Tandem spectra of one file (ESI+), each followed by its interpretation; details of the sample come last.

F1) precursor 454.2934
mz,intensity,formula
71.0883,3,
95.0874,2,
98.9873,4,
124.0166,3,
155.0105,5,C3H8O5P+
173.0223,3,
216.0641,3,
239.2376,6,C16H31O+
282.2792,16,
283.2817,4,
313.2740,100,C19H37O3+
314.2762,26,
315.2764,5,
Interpretation: Fragments are those of a lysophosphatidylethanolamine. Mass fits LPE 16:0, C21H44NO7P, as [M+H]+. tR 417 s.

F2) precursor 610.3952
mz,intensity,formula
128.0710,4,
145.0527,3,
269.1693,3,
273.2225,3,
303.0502,41,C15H11O7+
304.0545,8,
385.1779,2,
412.3195,2,
429.3293,4,
430.3316,25,
431.3344,13,C31H43O+
574.3683,2,
590.3699,6,
591.3789,4,
592.3863,100,C33H54NO8+ (loss of H2O)
593.3885,43,
594.3870,5,
610.3916,6,C33H56NO9+ precursor
Interpretation: C33H56NO9+; most likely C33H55NO9 as [M+H]+. No structure assigned. Estimated probability 0.95. tR 226 s.

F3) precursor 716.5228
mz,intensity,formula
239.2433,6,
250.2520,8,
262.2556,54,C18H32N+
263.2593,10,
306.2745,6,
313.2710,8,
516.4808,13,C34H62NO2+
575.5027,100,
576.5074,45,
577.5117,7,
599.5049,8,
696.5308,6,
713.4728,6,
Interpretation: [M+H]+ of PE 34:2, C39H74NO8P (rule-based lipid annotation). tR 596 s.

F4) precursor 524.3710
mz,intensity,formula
86.0984,4,
104.1087,15,
125.0010,6,C2H6O4P+
184.0740,100,C5H15NO4P+
185.0771,9,
258.1102,4,
341.3061,5,C21H41O3+
506.3581,6,
507.3637,2,
524.3730,23,C26H55NO7P+ precursor
Interpretation: [M+H]+ of LPC 18:0, C26H54NO7P (rule-based lipid annotation). tR 459 s.

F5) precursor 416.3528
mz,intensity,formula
114.0922,3,C6H12NO+
124.1134,2,C8H14N+
126.1282,2,C8H16N+
133.1022,1,
135.1190,1,
145.1034,1,
147.1181,4,C11H15+
159.1168,2,C12H15+
161.1335,19,C12H17+
162.1368,3,
163.1118,1,
255.2107,14,
256.2158,3,
273.2210,18,
274.2256,4,
398.3414,17,
399.3453,4,
416.3528,100,C27H46NO2+ precursor
Interpretation: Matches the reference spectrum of Tomatidine. Formula C27H45NO2, ion [M+H]+, structure CC1CCC2(NC1)OC1CC3C4CCC5CC(O)CCC5(C)C4CCC3(C)C1C2C. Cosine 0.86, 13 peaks. tR 332 s.

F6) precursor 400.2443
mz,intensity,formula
95.0625,23,
112.0883,32,C5H10N3+
220.1816,7,C13H22N3+
238.1919,100,C13H24N3O+
239.1948,15,
Interpretation: C19H34N3O6+; most likely C19H33N3O6 as [M+H]+. No structure assigned. Estimated probability 0.93. tR 234 s.
Chance of each structure for C19H33N3O6 [M+H]+: 18% CCCCCCCC(=O)NCCc1cncn1C1OC(CO)C(O)C(O)C1O (in silico); 82% not listed

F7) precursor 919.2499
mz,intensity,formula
97.0295,5,C5H5O2+
145.0299,6,C9H5O2+
167.0350,12,C8H7O4+
177.0552,49,C10H9O3+
178.0605,4,
217.0862,2,
245.0841,9,
246.0840,2,
273.0789,2,
291.0865,25,
292.0903,4,
303.0507,100,C15H11O7+
304.0540,19,
309.0960,3,
465.1039,5,C21H21O12+
466.1093,2,
Interpretation: Ion formula C42H47O23+; adduct and structure open. Estimated probability 1.00. tR 249 s.

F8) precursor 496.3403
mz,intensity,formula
86.0984,4,
104.1084,19,C5H14NO+
125.0009,8,C2H6O4P+
184.0741,100,C5H15NO4P+
185.0774,6,
258.1103,3,
313.2744,5,C19H37O3+
478.3300,4,C24H49NO6P+ (loss of H2O)
496.3402,17,C24H51NO7P+ precursor
Interpretation: lysophosphatidylcholine; LPC 16:0; C24H50NO7P; [M+H]+. tR 421 s.

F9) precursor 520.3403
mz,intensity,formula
86.0985,4,
104.1086,19,C5H14NO+
125.0009,8,C2H6O4P+
184.0741,100,C5H15NO4P+
185.0771,6,
258.1108,3,
337.2739,3,
502.3289,5,
520.3406,22,C26H51NO7P+ precursor
Interpretation: lysophosphatidylcholine; LPC 18:2; C26H50NO7P; [M+H]+. tR 407 s.

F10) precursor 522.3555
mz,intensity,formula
86.0988,3,
104.1084,21,C5H14NO+
125.0015,9,C2H6O4P+
184.0739,100,C5H15NO4P+
185.0766,5,
258.1099,3,
339.2919,3,
504.3442,4,
522.3559,20,C26H53NO7P+ precursor
Interpretation: Fragments are those of a lysophosphatidylcholine. Mass fits LPC 18:1, C26H52NO7P, as [M+H]+. The chain is known only by its carbons and double bonds. tR 430 s.

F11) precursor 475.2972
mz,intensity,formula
147.1170,4,
251.0475,100,C12H12O4P+
252.0512,18,
307.1101,95,C16H20O4P+
308.1132,20,
363.1738,86,C20H28O4P+
364.1761,24,
419.2361,8,C24H36O4P+ (loss of C4H8)
420.2353,3,
473.3290,2,
Interpretation: C28H44O4P+; most likely C28H43O4P as [M+H]+. No structure assigned. Estimated probability 0.90. tR 489 s.
Chance of each structure for C28H43O4P [M+H]+: 30% bis(2,4-ditert-butylphenyl) hydrogen phosphate, CC(C)(C)c1ccc(OP(=O)(O)Oc2ccc(C(C)(C)C)cc2C(C)(C)C)c(C(C)(C)C)c1; 7% bis(2,6-ditert-butylphenyl) hydrogen phosphate, CC(C)(C)c1cccc(C(C)(C)C)c1OP(=O)(O)Oc1c(C(C)(C)C)cccc1C(C)(C)C; 4% CC(C)(C)CC(C)(C)c1ccc(OP(=O)(O)Oc2ccc(C(C)(C)CC(C)(C)C)cc2)cc1; 3% bis(3,5-ditert-butylphenyl) hydrogen phosphate, CC(C)(C)c1cc(OP(=O)(O)Oc2cc(C(C)(C)C)cc(C(C)(C)C)c2)cc(C(C)(C)C)c1; 56% not listed

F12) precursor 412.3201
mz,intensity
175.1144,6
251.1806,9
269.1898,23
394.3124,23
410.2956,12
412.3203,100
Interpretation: No annotation. tR 322 s.

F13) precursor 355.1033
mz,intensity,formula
117.0359,6,
135.0442,14,C8H7O2+
145.0294,15,C9H5O2+
163.0395,100,C9H7O3+
164.0424,7,
Interpretation: [M+H]+ of Chlorogenic Acid (C16H18O9); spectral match. O=C(C=Cc1ccc(O)c(O)c1)OC1CC(O)(C(=O)O)CC(O)C1O The spectrum does not separate it from Cryptochlorogenic acid (O=C(C=Cc1ccc(O)c(O)c1)OC1C(O)CC(O)(C(=O)O)CC1O). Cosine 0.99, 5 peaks. tR 123 s.

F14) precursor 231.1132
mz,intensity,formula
117.0588,4,
118.0664,10,C8H8N+
130.0662,17,C9H8N+ indolylmethyl (quinolinium)
143.0738,51,C10H9N+•
144.0799,11,
146.0608,10,C9H8NO+ (loss of C4H7NO)
154.0657,11,C11H8N+ (loss of C2H7NO2)
155.0725,4,
156.0830,14,
157.0886,13,C11H11N+•
158.0978,100,C11H12N+ (loss of C2H3NO2)
159.0994,7,
167.0751,3,
168.0818,30,C12H10N+ (loss of CH5NO2)
169.0856,6,
170.0995,3,
172.0755,4,
188.0716,4,C11H10NO2+ (loss of C2H5N)
Interpretation: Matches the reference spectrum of Tetrahydroharman-3-carboxylic acid. Formula C13H14N2O2, ion [M+H]+, structure C(=O)(O)C1Cc2c([nH]c3ccccc23)C(C)N1. tR 155 s.

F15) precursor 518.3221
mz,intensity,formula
86.0986,4,
104.1083,26,C5H14NO+
146.9827,18,C2H5NaO4P+
184.0739,3,
313.2745,18,C19H37O3+
314.2773,4,
415.2228,3,C19H37NaO6P+
459.2492,100,C21H41NaO7P+ (loss of C3H9N)
460.2516,29,
461.2533,4,
515.3683,3,
518.3236,13,C24H50NNaO7P+ precursor
Interpretation: Level 3: C24H50NO7P | [M+Na]+ | LPC 16:0 or isomer. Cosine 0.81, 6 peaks. tR 421 s.

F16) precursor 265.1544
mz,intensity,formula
89.0412,3,
117.0352,23,
118.0385,3,
123.0466,5,
134.0377,3,
135.0461,2,
145.0292,100,C9H5O2+
146.0306,8,
149.0622,22,
177.0556,97,C10H9O3+ feruloyl acylium
178.0604,11,
Interpretation: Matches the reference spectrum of Feruloylputrescine. Formula C14H20N2O3, ion [M+H]+, structure COc1cc(C=CC(=O)NCCCCN)ccc1O. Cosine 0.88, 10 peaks. tR 114 s.

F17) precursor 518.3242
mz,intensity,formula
86.0982,5,
104.1087,21,
125.0012,7,C2H6O4P+
184.0742,100,C5H15NO4P+
185.0776,7,
258.1099,2,
335.2598,3,
500.3137,4,
518.3233,17,C26H49NO7P+ precursor
Interpretation: Level 3: LPC 18:3 | C26H48NO7P | [M+H]+. tR 389 s.

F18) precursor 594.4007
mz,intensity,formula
112.0769,4,C6H10NO+
161.1333,4,C12H17+
255.2117,13,C19H27+
256.2144,3,
435.2755,9,C25H39O6+
436.2775,4,
574.3780,4,
576.3907,100,C33H54NO7+ (loss of H2O)
577.3937,33,
578.3989,7,
592.3788,3,
594.3998,7,C33H56NO8+ precursor
Interpretation: C33H56NO8+; most likely C33H55NO8 as [M+H]+. No structure assigned. Estimated probability 0.93. tR 244 s.
Chance of each structure for C33H55NO8 [M+H]+: 18% CC1CNC2(OC3CC4C5CCC6CC(OC7OC(CO)C(O)C(O)C7O)CCC6(C)C5CCC4(C)C3C2C)C(O)C1 (in silico); 82% not listed

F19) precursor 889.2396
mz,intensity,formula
97.0306,6,
119.0498,3,
147.0452,30,C9H7O2+
167.0361,5,
215.0699,8,
243.0645,4,
261.0748,22,
262.0764,4,
279.0943,3,
303.0504,100,C15H11O7+
304.0546,23,
305.0517,3,
465.0959,3,
583.1401,6,C18H31O21+
Interpretation: Ion formula C41H45O22+; adduct and structure open. Estimated probability 0.99. tR 249 s.

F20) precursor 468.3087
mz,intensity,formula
104.1074,20,C5H14NO+
125.0022,10,
184.0734,100,C5H15NO4P+
258.1077,8,
450.2961,7,
468.3057,19,C22H47NO7P+ precursor
Interpretation: lysophosphatidylcholine; LPC 14:0; C22H46NO7P; [M+H]+. tR 385 s.

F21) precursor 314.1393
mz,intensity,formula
89.0398,2,C7H5+
91.0554,5,C7H7+ benzyl/tropylium
93.0714,5,C7H9+
103.0562,8,
117.0346,20,C8H5O+
121.0659,68,C8H9O+
122.0696,5,
134.0372,3,
145.0296,91,C9H5O2+
146.0329,6,
149.0610,16,C9H9O2+
177.0553,100,C10H9O3+ feruloyl acylium
178.0581,7,
194.0841,2,
314.1392,3,C18H20NO4+ precursor
Interpretation: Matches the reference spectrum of feruloyltyramine. Formula C18H19NO4, ion [M+H]+, structure c1cc(O)ccc1CCNC(=O)C=Cc1ccc(O)c(OC)c1. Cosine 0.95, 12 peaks. tR 265 s.

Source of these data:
Source given for the study: food metagenome
MS platform: maXis
Study design: Food and beverage samples (tea, coffee, tomato, meat, milk and yogurt) were profiled by untargeted LC-MS/MS as part of a FoodOmics class project. The design is mainly a survey of food types, with some time-course tomato samples.
This injection: method: C18 reversed-phase UHPLC, maXis Impact, positive mode; material: tomato; extract: ethanol
Dataset: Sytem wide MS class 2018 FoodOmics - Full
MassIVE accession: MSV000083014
